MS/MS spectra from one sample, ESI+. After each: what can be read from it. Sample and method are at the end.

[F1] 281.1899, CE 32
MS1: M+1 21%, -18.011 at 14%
* 281.1900:100 C20H25O+ (precursor)
* 263.1790:11 C20H23+ (loss of H2O)
* 183.1167:11 C14H15+ (loss of C6H10O)
* 169.1012:8 C13H13+
* 201.1274:7 C14H17O+ (loss of C6H8)
* 267.0903:6
* 197.1328:5 C15H17+ (loss of C5H8O)
* 199.1114:4 C14H15O+ (loss of C6H10)
* 211.1115:4 C15H15O+ (loss of C5H10)
* 181.1015:4 C14H13+
* 155.0854:4 C12H11+
* 221.1324:4 C17H17+ (loss of C3H8O)
* 207.1159:4
* 171.1170:4 C13H15+
* 195.1170:4 C15H15+ (loss of C5H10O)
* 187.1124:4 C13H15O+ (loss of C7H10)
* 253.1991:3
* 225.1257:3
Annotation: Ion formula C20H25O+; adduct and structure open. (p = 0.99). Observed at 648 s.

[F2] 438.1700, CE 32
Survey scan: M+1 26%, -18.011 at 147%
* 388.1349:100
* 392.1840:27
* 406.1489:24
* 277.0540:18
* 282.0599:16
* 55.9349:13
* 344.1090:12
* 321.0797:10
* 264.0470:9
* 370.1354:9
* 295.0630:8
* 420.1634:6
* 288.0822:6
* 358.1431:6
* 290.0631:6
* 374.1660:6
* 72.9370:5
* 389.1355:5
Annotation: Not annotated. Observed at 648 s.

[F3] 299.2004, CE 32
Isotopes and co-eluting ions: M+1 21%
* 299.2006:100 C20H27O2+ (precursor)
* 171.1166:15 C13H15+
* 281.1902:15 C20H25O+ (loss of H2O)
* 201.1275:13 C14H17O+ (loss of C6H10O)
* 143.0858:12 C11H11+
* 157.1014:10 C12H13+
* 159.1169:9 C12H15+
* 129.0702:9 C10H9+
* 185.1317:8 C14H17+
* 183.1169:8 C14H15+
* 145.1013:8 C11H13+
* 131.0858:8 C10H11+
* 271.2073:7
* 81.0700:7 C6H9+
* 93.0701:7 C7H9+
* 105.0698:6 C8H9+
* 187.1120:5 C13H15O+
* 169.1007:5 C13H13+
Annotation: Ion formula C20H27O2+; adduct and structure open. (p = 1.00). Observed at 649 s.

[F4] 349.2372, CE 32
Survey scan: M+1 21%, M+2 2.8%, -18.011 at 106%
* 299.2008:100 C20H27O2+ (loss of CH6O2)
* 317.2114:88 C20H29O3+ (loss of CH4O)
* 289.2166:27 C19H29O2+ (loss of C2H4O2)
* 159.1170:22 C12H15+
* 271.2068:17 C19H27O+ (loss of C2H6O3)
* 145.1017:16 C11H13+
* 281.1912:16 C20H25O+ (loss of CH8O3)
* 201.1272:16 C14H17O+
* 259.1686:13 C17H23O2+ (loss of C4H10O2)
* 93.0698:12 C7H9+
* 131.0857:12 C10H11+
* 81.0701:12 C6H9+
* 171.1162:11 C13H15+
* 95.0856:10 C7H11+
* 157.1012:10 C12H13+
* 143.0853:9 C11H11+
* 183.1166:8 C14H15+
* 105.0699:8 C8H9+
Annotation: Ion formula C21H33O4+; adduct and structure open. (p = 1.00). Observed at 649 s.

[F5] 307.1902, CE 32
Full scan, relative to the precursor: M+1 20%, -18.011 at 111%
* 289.1795:100 C18H25O3+ (loss of H2O)
* 131.0856:67 C10H11+
* 271.1695:63 C18H23O2+ (loss of 2 H2O)
* 117.0699:57 C9H9+
* 243.1741:55 C17H23O+ (loss of CH2O2 + H2O)
* 261.1857:54 C17H25O2+ (loss of CH2O2)
* 229.1587:52 C16H21O+ (loss of C2H6O3)
* 201.1641:48 C15H21+
* 145.0650:42 C10H9O+
* 105.0698:38 C8H9+
* 247.1694:37
* 129.0703:35 C10H9+
* 145.1011:34 C11H13+
* 71.0132:33
* 119.0859:32 C9H11+
* 217.1600:32
* 91.0547:31 C7H7+
* 159.0810:30 C11H11O+
Annotation: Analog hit: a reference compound | C=C1C(=O)OC2C1CCC(C)C(CCC(=O)O)C2(C)O | [M+H-H2O]+ | delta +42.0470 | +C3H6. Ion formula C18H27O4+. The formula is firmer than the structure. Observed at 650 s.

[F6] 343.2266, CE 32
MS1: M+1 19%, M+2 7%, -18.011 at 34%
* 343.2288:100 C22H31O3+ (precursor)
* 325.2156:42 C22H29O2+ (loss of H2O)
* 307.2102:11
* 227.1452:10
* 131.0865:10 C10H11+
* 213.1281:9 C15H17O+
* 145.1014:8 C11H13+
* 185.1340:8
* 119.0865:7 C9H11+
* 245.1556:7
* 183.1182:7
* 169.1017:7 C13H13+
* 171.1170:6 C13H15+
* 201.1287:6
* 105.0698:6 C8H9+
* 315.8895:6
* 129.0706:6 C10H9+
* 81.0696:6 C6H9+
Annotation: Ion formula C22H31O3+; adduct and structure open. (p = 0.99). Observed at 651 s.
Possible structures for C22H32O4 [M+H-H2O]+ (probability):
  Iloprost, CC#CCC(C)C(O)C=CC1C(O)CC2CC(=CCCCC(=O)O)CC21, p=0.11
  not listed, p=0.89

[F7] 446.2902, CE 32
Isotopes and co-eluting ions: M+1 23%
* 446.2924:100 C26H40NO5+ (precursor)
* 217.1467:7 C14H19NO+•
* 234.1492:7 C14H20NO2+
* 274.2197:4
* 319.2135:4 C19H29NO3+•
* 400.2854:4 C25H38NO3+ (loss of CH2O2)
* 263.1518:3 C15H21NO3+•
* 246.1478:3
* 120.0803:2 C8H10N+
* 204.1386:2 C13H18NO+
* 221.1409:2
* 320.2200:2
* 232.1348:2
* 247.1584:2
* 260.1660:2
* 205.1467:1 C13H19NO+•
* 188.1453:1
* 428.2818:1
Annotation: Ion formula C26H40NO5+; adduct and structure open. (p = 0.91). Observed at 651 s.

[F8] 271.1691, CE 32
* 159.1176:100 C12H15+
* 201.1285:91 C14H17O+ (loss of C4H6O)
* 131.0855:71 C10H11+
* 155.0852:59 C12H11+
* 169.1003:59
* 117.0698:56 C9H9+
* 129.0700:55 C10H9+
* 157.1012:52 C12H13+
* 145.1012:49 C11H13+
* 211.1491:44 C16H19+ (loss of C2H4O2)
* 105.0701:43 C8H9+
* 159.0814:43 C11H11O+
* 81.0698:41 C6H9+
* 225.1639:40 C17H21+ (loss of CH2O2)
* 143.0850:40 C11H11+
* 183.1178:40 C14H15+ (loss of C4H8O2)
* 145.0655:35 C10H9O+
* 171.1172:35 C13H15+
Annotation: Ion formula C18H23O2+; adduct and structure open. May be an in-source fragment. (p = 0.95). Observed at 651 s.

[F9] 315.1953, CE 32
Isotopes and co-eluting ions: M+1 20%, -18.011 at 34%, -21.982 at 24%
* 315.1949:100 C20H27O3+ (precursor)
* 297.1851:52 C20H25O2+ (loss of H2O)
* 257.1541:18 C17H21O2+ (loss of C3H6O)
* 159.0808:16 C11H11O+
* 279.1733:14
* 199.1119:11 C14H15O+
* 143.0855:10 C11H11+
* 131.0856:9 C10H11+
* 157.1017:9 C12H13+
* 213.1258:9
* 185.0957:9 C13H13O+
* 171.1171:9 C13H15+
* 129.0703:9 C10H9+
* 169.1006:8 C13H13+
* 301.0532:8
* 173.0970:8 C12H13O+
* 239.1432:7 C17H19O+ (loss of C3H8O2)
* 117.0694:7 C9H9+
Annotation: Ion formula C20H27O3+; adduct and structure open. (p = 1.00). Observed at 652 s.

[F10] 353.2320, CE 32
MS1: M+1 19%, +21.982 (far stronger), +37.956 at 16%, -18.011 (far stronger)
* 317.2119:100 C20H29O3+ (loss of 2 H2O)
* 299.1990:98
* 81.0699:52 C6H9+
* 99.0804:48 C6H11O+
* 271.2040:30
* 289.2154:27 C19H29O2+ (loss of CH2O2 + H2O)
* 281.1906:25 C20H25O+ (loss of H8O4)
* 335.2218:24 C20H31O4+ (loss of H2O)
* 95.0854:24 C7H11+
* 283.1309:24
* 159.1172:22 C12H15+
* 93.0697:21 C7H9+
* 107.0852:19 C8H11+
* 147.0799:19 C10H11O+
* 219.1372:19 C14H19O2+
* 171.1167:19 C13H15+
* 145.1019:17 C11H13+
* 131.0856:17 C10H11+
Annotation: Ion formula C20H33O5+; adduct and structure open. (p = 1.00). Observed at 652 s.
Possible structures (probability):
  15-keto Prostaglandin E1, CCCCCC(=O)C=CC1C(O)CC(=O)C1CCCCCCC(=O)O as [M+H]+, p=0.19
  CC(O)CCCC(O)C=CC1C=CC(=O)C1CCCCCCC(=O)O as [M+H]+, p=0.12
  20-hydroxy prostaglandin A1, O=C(O)CCCCCCC1C(=O)C=CC1C=CC(O)CCCCCO as [M+H]+, p=0.06
  19R-Hydroxy-PGE1, CC(O)CCCC(O)C=CC1C(O)CC(=O)C1CCCCCCC(=O)O as [M+H-H2O]+, p=0.05
  CCCCCC(=O)C=CC1CC(O)C(=O)C1CCCCCCC(=O)O as [M+H]+, p=0.05
  not listed, p=0.53

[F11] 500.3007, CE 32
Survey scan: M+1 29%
* 500.3011:100 C29H42NO6+ (precursor)
* 400.2120:33 C23H30NO5+
* 354.2059:20 C22H28NO3+
* 236.1642:8 C14H22NO2+
* 120.0811:7 C8H10N+
* 235.1566:5 C14H21NO2+•
* 107.0731:5 C7H9N+•
* 121.0653:4 C8H9O+
* 107.0497:4 C7H7O+
* 123.0440:3 C7H7O2+
* 482.2897:3 C29H40NO5+ (loss of H2O)
* 454.2973:2
* 218.1541:2 C14H20NO+
* 165.0541:2 C9H9O3+
* 108.0808:2 C7H10N+
* 248.1649:1 C15H22NO2+
* 119.0490:1 C8H7O+
* 136.0753:1 C8H10NO+
Annotation: Ion formula C29H42NO6+; adduct and structure open. Class: Carboxylic acids and derivatives. (p = 0.97). Observed at 652 s.

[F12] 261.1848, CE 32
* 261.1857:100 C17H25O2+ (precursor)
* 201.1644:42 C15H21+ (loss of C2H4O2)
* 131.0862:33 C10H11+
* 145.1017:33 C11H13+
* 135.0124:21
* 117.0701:19 C9H9+
* 243.1782:18
* 215.1790:17 C16H23+ (loss of CH2O2)
* 119.0863:16 C9H11+
* 214.9611:15
* 163.0756:15 C10H11O2+ (loss of C7H14)
* 133.0647:15 C9H9O+
* 247.0505:14
* 105.0699:14 C8H9+
* 84.9595:14
* 133.1003:14 C10H13+
* 135.0813:13 C9H11O+
* 159.1171:13 C12H15+
Annotation: Ion formula C17H25O2+; adduct and structure open. (p = 1.00). Observed at 652 s.

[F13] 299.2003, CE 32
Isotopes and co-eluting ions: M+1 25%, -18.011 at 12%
* 299.2009:100 C20H27O2+ (precursor)
* 281.1900:20 C20H25O+ (loss of H2O)
* 201.1274:8 C14H17O+ (loss of C6H10O)
* 171.1171:8 C13H15+
* 143.0859:8 C11H11+
* 183.1172:7 C14H15+
* 157.1017:6 C12H13+
* 159.1168:6 C12H15+
* 129.0697:6 C10H9+
* 145.1008:6 C11H13+
* 131.0860:6 C10H11+
* 81.0701:5 C6H9+
* 271.2073:5
* 105.0706:5 C8H9+
* 185.1327:5 C14H17+
* 169.1010:5 C13H13+
* 93.0695:5 C7H9+
* 187.1139:5
Annotation: Ion formula C20H27O2+; adduct and structure open. (p = 1.00). Observed at 653 s.

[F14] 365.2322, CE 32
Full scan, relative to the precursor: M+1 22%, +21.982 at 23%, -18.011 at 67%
* 297.1855:100 C20H25O2+ (loss of CH8O3)
* 315.1962:93 C20H27O3+ (loss of CH6O2)
* 329.2122:73 C21H29O3+ (loss of 2 H2O)
* 336.9320:69
* 279.1751:58 C20H23O+ (loss of CH10O4)
* 225.1641:49
* 347.2180:47
* 95.0857:46 C7H11+
* 273.1834:37
* 218.8690:33
* 261.1832:32
* 143.0865:30 C11H11+
* 131.0853:30 C10H11+
* 173.0965:29 C12H13O+
* 269.1935:29
* 333.2050:28
* 255.1763:27
* 85.0287:26 C4H5O2+
Annotation: Ion formula C21H33O5+; adduct and structure open. (p = 0.96). Observed at 654 s.

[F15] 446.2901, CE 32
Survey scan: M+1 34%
* 446.2918:100 C26H40NO5+ (precursor)
* 217.1460:9 C14H19NO+•
* 234.1489:6 C14H20NO2+
* 148.0043:5
* 263.1515:4 C15H21NO3+•
* 319.2163:4
* 274.2191:4
* 400.2847:3 C25H38NO3+ (loss of CH2O2)
* 246.1492:3 C15H20NO2+
* 321.1842:2
* 320.2196:2
* 204.1396:2
* 120.0812:2 C8H10N+
* 260.1656:2 C16H22NO2+
* 232.1331:1 C14H18NO2+
* 247.1551:1
* 221.1417:1 C13H19NO2+•
* 146.0988:1
Annotation: Ion formula C26H40NO5+; adduct and structure open. (p = 0.91). Observed at 655 s.

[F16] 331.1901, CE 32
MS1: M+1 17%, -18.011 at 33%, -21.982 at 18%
* 313.1803:100 C20H25O3+ (loss of H2O)
* 295.1701:43 C20H23O2+ (loss of 2 H2O)
* 299.1987:31
* 171.0815:25 C12H11O+
* 229.1236:23
* 159.0818:23
* 237.1296:20
* 199.1129:19
* 143.0865:18 C11H11+
* 211.1126:17 C15H15O+
* 277.1587:17 C20H21O+ (loss of 3 H2O)
* 183.1179:16 C14H15+
* 155.0869:16
* 255.1382:16 C17H19O2+ (loss of C3H8O2)
* 93.0705:15 C7H9+
* 219.1197:15
* 169.1029:15
* 145.1020:14 C11H13+
Annotation: Ion formula C20H27O4+; adduct and structure open. (p = 1.00). Observed at 655 s.

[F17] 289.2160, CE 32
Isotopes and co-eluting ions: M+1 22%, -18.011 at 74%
* 289.2179:100 C19H29O2+ (precursor)
* 133.1009:13 C10H13+
* 119.0853:12 C9H11+
* 95.0859:11 C7H11+
* 147.1169:11 C11H15+
* 105.0699:11 C8H9+
* 161.1325:10 C12H17+
* 81.0703:10 C6H9+
* 159.1162:10 C12H15+
* 131.0863:9 C10H11+
* 93.0698:8 C7H9+
* 173.1320:8 C13H17+
* 91.0542:7 C7H7+
* 145.1017:7 C11H13+
* 271.2034:7
* 173.0095:7
* 67.0541:6 C5H7+
* 175.1476:6 C13H19+
Annotation: Ion formula C19H29O2+; adduct and structure open. (p = 1.00). Observed at 656 s.

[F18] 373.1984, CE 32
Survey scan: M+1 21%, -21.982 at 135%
* 373.1984:100 C20H30NaO5+ (precursor)
* 355.1881:6 C20H28NaO4+ (loss of H2O)
* 303.1557:1
Annotation: C20H30NaO5+; most likely C20H30O5 as [M+Na]+. No structure assigned. (p = 0.96). Observed at 656 s.
Possible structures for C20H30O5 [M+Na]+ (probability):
  C=CC1(C)CC(=O)C2(O)C(C)(O1)C(O)C=C1C(C)(C)CCC(O)C12C, p=0.15
  CC(C)=CCC1C(=O)C(C(=O)C(C)C)C(=O)C1(O)C(=O)CCC(C)C, p=0.12
  not listed, p=0.73

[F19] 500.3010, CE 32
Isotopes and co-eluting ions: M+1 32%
* 500.3011:100 C29H42NO6+ (precursor)
* 454.2966:12 C28H40NO4+ (loss of CH2O2)
* 336.2537:3 C20H34NO3+
* 136.0757:2 C8H10NO+
* 340.1916:2 C21H26NO3+
* 482.2910:2 C29H40NO5+ (loss of H2O)
* 123.0439:1 C7H7O2+
* 436.2873:1
* 71.0856:1 C5H11+
* 119.0495:1 C8H7O+
* 121.0641:1 C8H9O+
* 159.1180:1 C12H15+
* 294.1695:1 C16H24NO4+
* 205.1221:1 C13H17O2+
* 442.2234:1 C25H32NO6+ (loss of C4H10)
* 236.1657:1 C14H22NO2+
* 99.0793:1
* 125.0643:1
Annotation: C29H42NO6+; most likely C29H41NO6 as [M+H]+. No structure assigned. Class: Carboxylic acids and derivatives. (p = 0.96). Observed at 657 s.

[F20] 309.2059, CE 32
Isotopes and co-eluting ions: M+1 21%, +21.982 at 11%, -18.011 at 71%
* 245.1900:100 C17H25O+ (loss of CH2O2 + H2O)
* 273.1852:75 C18H25O2+ (loss of 2 H2O)
* 291.1958:64 C18H27O3+ (loss of H2O)
* 119.0860:58 C9H11+
* 227.1790:55 C17H23+ (loss of CH6O4)
* 133.1016:43 C10H13+
* 217.1947:43 C16H25+ (loss of C2H4O4)
* 147.1169:37 C11H15+
* 81.0703:36 C6H9+
* 165.0911:35 C10H13O2+
* 147.0798:33 C10H11O+
* 131.0855:33 C10H11+
* 171.1167:30
* 111.0808:29 C7H11O+
* 121.1011:29 C9H13+
* 149.0957:29 C10H13O+
* 263.2011:28 C17H27O2+ (loss of CH2O2)
* 93.0697:27 C7H9+
Annotation: Ion formula C18H29O4+; adduct and structure open. (p = 0.99). Observed at 658 s.

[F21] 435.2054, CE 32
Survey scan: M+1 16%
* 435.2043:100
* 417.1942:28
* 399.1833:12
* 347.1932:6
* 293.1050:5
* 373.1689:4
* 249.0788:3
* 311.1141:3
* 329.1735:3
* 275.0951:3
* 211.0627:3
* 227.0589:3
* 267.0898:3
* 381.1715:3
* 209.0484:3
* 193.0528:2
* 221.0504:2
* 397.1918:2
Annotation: No annotation. Observed at 659 s.

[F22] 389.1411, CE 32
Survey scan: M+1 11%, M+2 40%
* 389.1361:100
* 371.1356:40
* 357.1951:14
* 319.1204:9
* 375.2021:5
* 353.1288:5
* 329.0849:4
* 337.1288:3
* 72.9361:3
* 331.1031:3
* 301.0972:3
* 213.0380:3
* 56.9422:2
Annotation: Not annotated. Observed at 660 s.

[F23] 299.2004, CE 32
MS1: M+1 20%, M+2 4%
* 299.2005:100 C20H27O2+ (precursor)
* 281.1895:17 C20H25O+ (loss of H2O)
* 171.1169:12 C13H15+
* 201.1274:10 C14H17O+ (loss of C6H10O)
* 157.1014:10 C12H13+
* 143.0856:10 C11H11+
* 159.1170:8 C12H15+
* 183.1167:8 C14H15+
* 145.1016:8 C11H13+
* 129.0702:7 C10H9+
* 185.1324:7 C14H17+
* 131.0856:7 C10H11+
* 215.1429:6 C15H19O+ (loss of C5H8O)
* 105.0701:5 C8H9+
* 169.1011:5 C13H13+
* 159.0808:5 C11H11O+
* 93.0702:5 C7H9+
* 81.0699:5 C6H9+
Annotation: Ion formula C20H27O2+; adduct and structure open. (p = 1.00). Observed at 661 s.

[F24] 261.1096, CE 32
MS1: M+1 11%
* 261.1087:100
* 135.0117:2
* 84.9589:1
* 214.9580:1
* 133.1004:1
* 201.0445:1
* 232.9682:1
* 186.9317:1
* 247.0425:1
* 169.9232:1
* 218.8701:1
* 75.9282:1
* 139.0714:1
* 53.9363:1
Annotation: Unassigned. Observed at 662 s.

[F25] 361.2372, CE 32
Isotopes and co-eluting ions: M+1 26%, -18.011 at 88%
* 325.2154:100 C22H29O2+ (loss of 2 H2O)
* 343.2274:75 C22H31O3+ (loss of H2O)
* 119.0854:30 C9H11+
* 93.0697:25 C7H9+
* 91.0544:23 C7H7+
* 307.2032:23
* 133.1013:21 C10H13+
* 81.0701:21 C6H9+
* 234.1828:20
* 105.0703:19 C8H9+
* 201.1287:18
* 107.0860:17 C8H11+
* 95.0860:17 C7H11+
* 131.0863:17 C10H11+
* 145.1025:16
* 171.1181:16
* 159.1178:16 C12H15+
* 143.0865:14 C11H11+
Annotation: Ion formula C22H33O4+; adduct and structure open. (p = 1.00). Observed at 662 s.

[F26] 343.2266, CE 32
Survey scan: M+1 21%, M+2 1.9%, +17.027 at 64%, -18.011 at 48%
* 343.2283:100 C22H31O3+ (precursor)
* 325.2161:87 C22H29O2+ (loss of H2O)
* 307.2072:22
* 93.0702:19 C7H9+
* 119.0858:19 C9H11+
* 131.0855:16 C10H11+
* 145.1013:15 C11H13+
* 201.1277:14 C14H17O+
* 171.1157:14
* 183.1169:13 C14H15+
* 157.1023:13 C12H13+
* 133.1016:13 C10H13+
* 143.0849:12 C11H11+
* 159.1176:11 C12H15+
* 105.0700:11 C8H9+
* 95.0853:11 C7H11+
* 81.0702:11 C6H9+
* 91.0545:10 C7H7+
Annotation: Ion formula C22H31O3+; adduct and structure open. (p = 1.00). Observed at 663 s.

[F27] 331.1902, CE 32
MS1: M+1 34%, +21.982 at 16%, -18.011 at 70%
* 313.1798:100 C20H25O3+ (loss of H2O)
* 171.0805:30 C12H11O+
* 299.2008:27
* 237.1268:25 C17H17O+ (loss of C3H10O3)
* 159.0805:25 C11H11O+
* 295.1677:23
* 277.1565:17
* 229.1216:17 C15H17O2+
* 131.0851:16 C10H11+
* 219.1146:16
* 187.1114:16 C13H15O+
* 145.1020:16 C11H13+
* 143.0854:15 C11H11+
* 171.1149:13
* 157.1006:13 C12H13+
* 129.0706:13 C10H9+
* 211.1110:12 C15H15O+
* 217.1214:12
Annotation: Ion formula C20H27O4+; adduct and structure open. (p = 1.00). Observed at 663 s.

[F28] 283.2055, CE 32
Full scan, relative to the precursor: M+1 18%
* 283.2071:100 C20H27O+ (precursor)
* 183.1163:31 C14H15+
* 185.1324:26 C14H17+ (loss of C6H10O)
* 265.1951:15 C20H25+ (loss of H2O)
* 209.1325:13 C16H17+ (loss of C4H10O)
* 181.1021:10 C14H13+
* 95.0851:8 C7H11+
* 84.9598:7
* 143.0867:6
* 93.0694:5 C7H9+
* 223.1496:5
* 167.0872:4
* 203.1445:4
* 171.1181:4
* 269.8919:4
* 141.0699:4 C11H9+
* 105.0700:4 C8H9+
* 197.1330:4 C15H17+ (loss of C5H10O)
Annotation: Ion formula C20H27O+; adduct and structure open. (p = 0.99). Observed at 665 s.

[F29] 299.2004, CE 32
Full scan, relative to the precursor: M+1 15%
* 299.2005:100 C20H27O2+ (precursor)
* 281.1901:16 C20H25O+ (loss of H2O)
* 159.1172:13 C12H15+
* 201.1269:13 C14H17O+ (loss of C6H10O)
* 171.1167:8 C13H15+
* 145.1019:6 C11H13+
* 143.0864:6 C11H11+
* 183.1174:6 C14H15+
* 157.1016:6 C12H13+
* 185.1328:6 C14H17+
* 93.0701:5 C7H9+
* 131.0858:5 C10H11+
* 169.1012:5 C13H13+
* 155.0864:4 C12H11+
* 271.2082:4
* 81.0703:4 C6H9+
* 95.0857:4 C7H11+
* 187.1129:4
Annotation: Ion formula C20H27O2+; adduct and structure open. (p = 1.00). Observed at 666 s.

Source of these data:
Mass spectrometer: Thermo Q Exactive HF-X Orbitrap
Run type: pooled QC
Sample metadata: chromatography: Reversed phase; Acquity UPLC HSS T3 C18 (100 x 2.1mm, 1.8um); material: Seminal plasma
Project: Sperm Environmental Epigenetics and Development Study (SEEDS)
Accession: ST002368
